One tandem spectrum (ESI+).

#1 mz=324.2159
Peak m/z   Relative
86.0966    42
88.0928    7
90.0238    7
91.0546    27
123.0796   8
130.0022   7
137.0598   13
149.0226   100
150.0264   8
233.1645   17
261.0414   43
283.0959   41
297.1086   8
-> Ion formula C18H30NO4+; adduct and structure open. Retention 483 s.
Peaks: 86.0966: C5H12N+ | 91.0546: C7H7+ | 123.0796: C8H11O+ | 137.0598: C8H9O2+ | 149.0226: C8H5O3+
Structure candidates, most likely first: 0.18 Dipentyl phthalate, CCCCCOC(=O)c1ccccc1C(=O)OCCCCC as [M+NH4]+ | 0.09 3-(3,4-dihydroxyphenyl)-2-(nonylamino)propanoic acid, CCCCCCCCCNC(Cc1ccc(O)c(O)c1)C(=O)O as [M+H]+ | 0.73 something else

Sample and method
The study covers: Bacteria, Fungi
Mass spectrometer: Q Exactive Plus
Material: building material coupon swab
Setting: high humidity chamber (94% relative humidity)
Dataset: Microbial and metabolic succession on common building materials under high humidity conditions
Tags: metabolomics, built environment
Repository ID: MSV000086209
